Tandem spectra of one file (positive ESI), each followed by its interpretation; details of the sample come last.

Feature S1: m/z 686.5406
133.0853 ... 39; 117.0912 ... 135 = C6H13O2+; 113.1330 ... 44 = C8H17+; 97.1017 ... 48 = C7H13+; 89.0605 ... 83 = C4H9O2+; 71.0859 ... 999 = C5H11+; 69.0703 ... 33; 59.0495 ... 689 = C3H7O+; 57.0704 ... 722 = C4H9+; 57.0339 ... 66 = C3H5O+
-> Likely formula C35H72O11 ([M+NH4]+, ion C35H76NO11+). Estimated probability 0.94.

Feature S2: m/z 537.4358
468.3435 ... 144; 282.2815 ... 47; 264.2682 ... 33; 117.0913 ... 112 = C6H13O2+; 97.1016 ... 38; 83.0858 ... 37; 71.0859 ... 999 = C5H11+; 69.0703 ... 43 = C5H9+; 59.0496 ... 810 = C3H7O+; 57.0704 ... 774 = C4H9+; 57.0339 ... 71 = C3H5O+; 55.0547 ... 32
-> Composition C29H61O8+; not identified further. Another ion of the same compound would help confirm this. Estimated probability 0.97.

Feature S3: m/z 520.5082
282.2774 ... 113; 265.2724 ... 100; 264.2685 ... 999; 252.2687 ... 110 = C17H34N+; 95.0859 ... 39; 82.0653 ... 101 = C5H8N+; 81.0706 ... 40; 67.0549 ... 36; 57.0706 ... 33
-> Fragments are those of a ceramide. Mass fits Cer 18:1;O2/16:0, C34H67NO3, as [M+H-H2O]+. Double-bond positions are not determined.

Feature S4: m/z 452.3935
354.3394 ... 51 = C22H44NO2+; 340.3200 ... 59; 301.0217 ... 47; 280.3008 ... 124; 269.2588 ... 44; 227.1999 ... 42; 226.2169 ... 262 = C14H28NO+; 133.0855 ... 163; 117.0910 ... 125 = C6H13O2+; 113.1334 ... 39; 109.1017 ... 67 = C8H13+; 104.1076 ... 37; 97.1020 ... 81 = C7H13+; 95.0858 ... 80 = C7H11+; 93.0700 ... 33; 89.0606 ... 429; 85.1014 ... 124 = C6H13+; 83.0859 ... 101 = C6H11+; 81.0704 ... 101 = C6H9+; 74.0968 ... 85; 73.0654 ... 141 = C4H9O+; 71.0859 ... 999 = C5H11+; 69.0704 ... 90 = C5H9+; 67.0549 ... 34; 59.0495 ... 540 = C3H7O+; 57.0704 ... 828 = C4H9+; 57.0344 ... 49 = C3H5O+; 55.0548 ... 55 = C4H7+
-> Composition C24H54NO6+; not identified further. Estimated probability 0.98.

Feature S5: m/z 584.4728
133.0858 ... 47 = C6H13O3+; 117.0915 ... 135 = C6H13O2+; 113.1332 ... 55 = C8H17+; 97.1018 ... 48 = C7H13+; 89.0606 ... 173 = C4H9O2+; 83.0858 ... 35; 72.0891 ... 35; 71.0860 ... 999 = C5H11+; 69.0705 ... 41 = C5H9+; 59.0495 ... 673 = C3H7O+; 57.0704 ... 713 = C4H9+; 57.0344 ... 71 = C3H5O+
-> Likely formula C30H62O9 ([M+NH4]+, ion C30H66NO9+). Estimated probability 0.96.
Ranked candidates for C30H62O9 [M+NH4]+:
- 15% CCCCCCCCOCC(C)OCC(C)OCC(C)OCC(C)OCC(C)OCC(C)OCCOCCO (in silico)
- 85% something else

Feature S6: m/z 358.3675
358.3690 ... 999 = precursor; 340.3535 ... 83; 312.2715 ... 43; 269.2307 ... 29; 254.2857 ... 25 = C17H36N+; 111.1171 ... 16 = C8H15+; 109.1016 ... 17 = C8H13+; 106.0866 ... 105; 102.0918 ... 41; 101.0425 ... 17; 97.1011 ... 42 = C7H13+; 95.0859 ... 30 = C7H11+; 90.0378 ... 18; 88.0765 ... 150; 88.0223 ... 18; 87.0265 ... 55; 85.1016 ... 33 = C6H13+; 83.0860 ... 55 = C6H11+; 81.0704 ... 27 = C6H9+; 73.0115 ... 13; 71.0861 ... 58 = C5H11+; 70.0658 ... 82; 69.0705 ... 61 = C5H9+; 67.0550 ... 19 = C5H7+; 58.9955 ... 19; 57.0706 ... 93 = C4H9+; 56.0501 ... 14; 55.0549 ... 38 = C4H7+
-> Composition C22H48NO2+; not identified further. Estimated probability 1.00.

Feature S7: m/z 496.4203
184.0725 ... 228; 117.0912 ... 150 = C6H13O2+; 113.1332 ... 48 = C8H17+; 104.1074 ... 176; 97.1019 ... 43 = C7H13+; 89.0605 ... 74; 86.0969 ... 58; 71.0859 ... 999 = C5H11+; 69.0702 ... 38; 59.0500 ... 696 = C3H7O+; 57.0704 ... 711 = C4H9+; 57.0343 ... 67 = C3H5O+
-> Likely formula C26H54O7 ([M+NH4]+, ion C26H58NO7+). Estimated probability 0.93.
Ranked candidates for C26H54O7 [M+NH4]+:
- 14% CCCCCCCCOCC(C)OCC(C)OCC(C)OCC(C)OCC(C)OCC(C)O (in silico)
- 6% CCCCC(CC)COCC(C)OCC(C)OCC(C)OCC(C)OCC(C)OCC(C)O (in silico)
- 4% CCCCCCCCOC(C)COC(C)COC(C)COC(C)COC(C)COC(C)CO
- 76% something else

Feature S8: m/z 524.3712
185.0772 ... 30; 184.0731 ... 999 = C5H15NO4P+; 124.9994 ... 94 = C2H6O4P+; 104.1077 ... 93 = C5H14NO+; 86.0971 ... 194 = C5H12N+; 71.0861 ... 89 = C5H11+; 60.0815 ... 43 = C3H10N+; 59.0497 ... 66 = C3H7O+; 57.0706 ... 69 = C4H9+
-> Level 3: LPC 18:0 | C26H54NO7P | [M+H]+.

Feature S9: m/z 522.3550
184.0733 ... 999 = C5H15NO4P+; 124.9994 ... 109 = C2H6O4P+; 104.1076 ... 478 = C5H14NO+; 86.0971 ... 250 = C5H12N+; 71.0860 ... 106 = C5H11+; 60.0814 ... 66 = C3H10N+; 59.0496 ... 74 = C3H7O+; 57.0705 ... 90 = C4H9+
-> [M+H]+ of LPC 18:1, C26H52NO7P (rule-based lipid annotation).

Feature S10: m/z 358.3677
358.3688 ... 999 = precursor; 340.3602 ... 87; 312.2714 ... 75; 269.2299 ... 67; 254.2853 ... 46 = C17H36N+; 226.2548 ... 28 = C15H32N+; 115.0579 ... 30; 111.1174 ... 38 = C8H15+; 109.1017 ... 56 = C8H13+; 106.0866 ... 105; 102.0918 ... 37; 101.0425 ... 36; 97.1011 ... 101 = C7H13+; 95.0860 ... 98 = C7H11+; 90.0379 ... 46; 88.0765 ... 146; 88.0223 ... 30; 87.0265 ... 117; 85.1016 ... 84 = C6H13+; 83.0860 ... 119 = C6H11+; 81.0705 ... 86 = C6H9+; 71.0861 ... 142 = C5H11+; 70.0658 ... 82; 69.0705 ... 159 = C5H9+; 67.0549 ... 46 = C5H7+; 58.9957 ... 26; 57.0706 ... 195 = C4H9+; 55.0549 ... 64 = C4H7+
-> Composition C22H48NO2+; not identified further. Estimated probability 1.00.

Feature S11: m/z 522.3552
265.2720 ... 202; 264.2683 ... 172; 184.0731 ... 999 = C5H15NO4P+; 124.9994 ... 111 = C2H6O4P+; 104.1076 ... 514 = C5H14NO+; 95.0860 ... 33; 86.0971 ... 264 = C5H12N+; 82.0654 ... 30; 81.0705 ... 33; 71.0861 ... 70 = C5H11+; 69.0702 ... 31; 60.0815 ... 61 = C3H10N+; 59.0497 ... 43 = C3H7O+; 57.0705 ... 64 = C4H9+
-> [M+H]+ of LPC 18:1, C26H52NO7P (rule-based lipid annotation).

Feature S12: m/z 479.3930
437.3626 ... 79; 408.3909 ... 30; 184.0731 ... 47; 181.0257 ... 37; 125.0008 ... 57; 117.0913 ... 83 = C6H13O2+; 109.1017 ... 39; 104.1075 ... 120; 97.1020 ... 43 = C7H13+; 95.0858 ... 53 = C7H11+; 89.0606 ... 131; 86.0969 ... 83; 85.1015 ... 31; 83.0859 ... 54 = C6H11+; 81.0704 ... 42 = C6H9+; 71.0859 ... 999 = C5H11+; 69.0703 ... 73 = C5H9+; 67.0549 ... 32; 59.0495 ... 782 = C3H7O+; 57.0704 ... 756 = C4H9+; 57.0342 ... 80 = C3H5O+; 55.0548 ... 50 = C4H7+
-> Likely formula C26H54O7 ([M+H]+, ion C26H55O7+). Estimated probability 0.93.
Ranked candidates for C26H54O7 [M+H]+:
- 10% CCCCCCCCOCC(C)OCC(C)OCC(C)OCC(C)OCC(C)OCC(C)O (in silico)
- 7% CCCCC(CC)COCC(C)OCC(C)OCC(C)OCC(C)OCC(C)OCC(C)O (in silico)
- 5% CCCCCCCCOC(C)COC(C)COC(C)COC(C)COC(C)COC(C)CO
- 78% something else

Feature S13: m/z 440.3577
385.1967 ... 31; 177.1136 ... 76 = C8H17O4+; 133.0859 ... 309 = C6H13O3+; 104.1076 ... 44; 89.0598 ... 999 = C4H9O2+; 85.1015 ... 295 = C6H13+; 83.0859 ... 50 = C6H11+; 73.0656 ... 43 = C4H9O+; 71.0860 ... 363 = C5H11+; 69.0704 ... 40 = C5H9+; 57.0705 ... 363 = C4H9+
-> Likely formula C22H46O7 ([M+NH4]+, ion C22H50NO7+). Estimated probability 0.95.
Ranked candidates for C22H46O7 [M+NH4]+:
- 43% CCCCCCCCCCOCCOCCOCCOCCOCCOCCO
- 4% CC(C)CCCCCCCOCCOCCOCCOCCOCCOCCO
- 53% something else

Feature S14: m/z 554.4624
117.0915 ... 139 = C6H13O2+; 113.1322 ... 51 = C8H17+; 97.1022 ... 39; 71.0860 ... 999 = C5H11+; 69.0704 ... 40; 59.0497 ... 820 = C3H7O+; 57.0705 ... 730 = C4H9+; 57.0340 ... 77 = C3H5O+; 55.0549 ... 34
-> Likely formula C29H60O8 ([M+NH4]+, ion C29H64NO8+). Likely class: Organooxygen compounds. Estimated probability 0.97.
Ranked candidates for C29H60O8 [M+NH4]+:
- 14% CCCCCCCCOCC(C)OCC(C)OCC(C)OCC(C)OCC(C)OCC(C)OCC(C)O (in silico)
- 6% CCCCC(CC)COCC(C)OCC(C)OCC(C)OCC(C)OCC(C)OCC(C)OCC(C)O (in silico)
- 80% something else

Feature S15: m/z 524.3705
185.0777 ... 35; 184.0731 ... 999 = C5H15NO4P+; 124.9994 ... 100 = C2H6O4P+; 104.1076 ... 98 = C5H14NO+; 86.0971 ... 212 = C5H12N+; 71.0860 ... 66 = C5H11+; 60.0815 ... 47 = C3H10N+; 59.0497 ... 42 = C3H7O+; 57.0705 ... 55 = C4H9+
-> LPC 18:0, C26H54NO7P, [M+H]+; lysophosphatidylcholine by its class-specific fragments.

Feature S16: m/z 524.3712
185.0770 ... 36; 184.0731 ... 999 = C5H15NO4P+; 124.9994 ... 97 = C2H6O4P+; 104.1077 ... 94 = C5H14NO+; 86.0971 ... 191 = C5H12N+; 71.0861 ... 61 = C5H11+; 60.0815 ... 49 = C3H10N+; 59.0497 ... 42 = C3H7O+; 57.0706 ... 48 = C4H9+
-> LPC 18:0, C26H54NO7P, [M+H]+; lysophosphatidylcholine by its class-specific fragments.

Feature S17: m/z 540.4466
133.0859 ... 48; 117.0915 ... 136 = C6H13O2+; 113.1334 ... 51 = C8H17+; 97.1020 ... 59 = C7H13+; 89.0597 ... 134; 85.1014 ... 32; 83.0859 ... 34; 72.0893 ... 44; 71.0860 ... 999 = C5H11+; 69.0704 ... 49 = C5H9+; 59.0496 ... 715 = C3H7O+; 57.0705 ... 708 = C4H9+; 57.0340 ... 56 = C3H5O+
-> Likely formula C28H58O8 ([M+NH4]+, ion C28H62NO8+). Likely class: Organooxygen compounds. Estimated probability 0.95.
Ranked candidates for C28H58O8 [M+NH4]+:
- 30% CCCCCCCCCCCCCCOCCOCCOCCOCCOCCOCCOCCO
- 17% CCCCCCCCCCCCOCC(C)OCC(C)OCCOCCOCCOCCOCCO
- 53% something else

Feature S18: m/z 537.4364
468.3454 ... 91; 282.2812 ... 47; 184.0728 ... 35; 117.0913 ... 110 = C6H13O2+; 97.1020 ... 42 = C7H13+; 83.0858 ... 39; 72.0892 ... 36; 71.0860 ... 999 = C5H11+; 69.0703 ... 54 = C5H9+; 59.0496 ... 880 = C3H7O+; 57.0705 ... 746 = C4H9+; 57.0340 ... 74 = C3H5O+
-> Composition C29H61O8+; not identified further. Another ion of the same compound would help confirm this. Estimated probability 0.94.

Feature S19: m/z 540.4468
133.0862 ... 31; 117.0916 ... 128 = C6H13O2+; 113.1320 ... 49 = C8H17+; 97.1012 ... 38; 89.0600 ... 59; 83.0861 ... 33; 71.0861 ... 999 = C5H11+; 69.0704 ... 42 = C5H9+; 59.0497 ... 744 = C3H7O+; 57.0706 ... 707 = C4H9+; 57.0340 ... 68 = C3H5O+
-> Likely formula C28H58O8 ([M+NH4]+, ion C28H62NO8+). Estimated probability 0.95.
Ranked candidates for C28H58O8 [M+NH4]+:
- 30% CCCCCCCCCCCCCCOCCOCCOCCOCCOCCOCCOCCO
- 17% CCCCCCCCCCCCOCC(C)OCC(C)OCCOCCOCCOCCOCCO
- 53% something else

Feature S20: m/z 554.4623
117.0913 ... 138 = C6H13O2+; 113.1333 ... 41 = C8H17+; 97.1019 ... 43 = C7H13+; 83.0858 ... 31; 71.0860 ... 999 = C5H11+; 69.0702 ... 37; 59.0496 ... 794 = C3H7O+; 57.0705 ... 706 = C4H9+; 57.0340 ... 81 = C3H5O+
-> Likely formula C29H60O8 ([M+NH4]+, ion C29H64NO8+). Estimated probability 0.97.
Ranked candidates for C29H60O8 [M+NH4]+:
- 14% CCCCCCCCOCC(C)OCC(C)OCC(C)OCC(C)OCC(C)OCC(C)OCC(C)O (in silico)
- 6% CCCCC(CC)COCC(C)OCC(C)OCC(C)OCC(C)OCC(C)OCC(C)OCC(C)O (in silico)
- 80% something else

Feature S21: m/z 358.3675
358.3690 ... 999 = precursor; 340.3540 ... 77; 314.3436 ... 10 = C20H44NO+; 312.2710 ... 28; 269.2303 ... 13; 254.2850 ... 17 = C17H36N+; 115.0578 ... 9; 109.1017 ... 14 = C8H13+; 106.0866 ... 109; 102.0917 ... 44; 101.0424 ... 11; 97.1012 ... 27 = C7H13+; 95.0860 ... 25 = C7H11+; 90.0377 ... 17; 88.0765 ... 147; 88.0215 ... 11; 87.0265 ... 37; 85.1016 ... 26 = C6H13+; 83.0860 ... 37 = C6H11+; 81.0706 ... 19 = C6H9+; 71.0861 ... 48 = C5H11+; 70.0658 ... 81; 69.0704 ... 45 = C5H9+; 67.0550 ... 12 = C5H7+; 58.9955 ... 11; 57.0706 ... 75 = C4H9+; 56.0500 ... 10; 55.0548 ... 25 = C4H7+
-> Composition C22H48NO2+; not identified further. Estimated probability 1.00.

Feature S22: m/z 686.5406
133.0857 ... 43 = C6H13O3+; 117.0913 ... 130 = C6H13O2+; 113.1332 ... 44 = C8H17+; 97.1017 ... 42 = C7H13+; 89.0606 ... 78 = C4H9O2+; 83.0857 ... 36; 71.0860 ... 999 = C5H11+; 69.0703 ... 44 = C5H9+; 59.0496 ... 654 = C3H7O+; 57.0705 ... 723 = C4H9+; 57.0339 ... 71 = C3H5O+
-> Likely formula C35H72O11 ([M+NH4]+, ion C35H76NO11+). Estimated probability 0.94.

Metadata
Organism listed for the study: Rattus norvegicus
Acquired on: Thermo Q Exactive HF-X Orbitrap
Method: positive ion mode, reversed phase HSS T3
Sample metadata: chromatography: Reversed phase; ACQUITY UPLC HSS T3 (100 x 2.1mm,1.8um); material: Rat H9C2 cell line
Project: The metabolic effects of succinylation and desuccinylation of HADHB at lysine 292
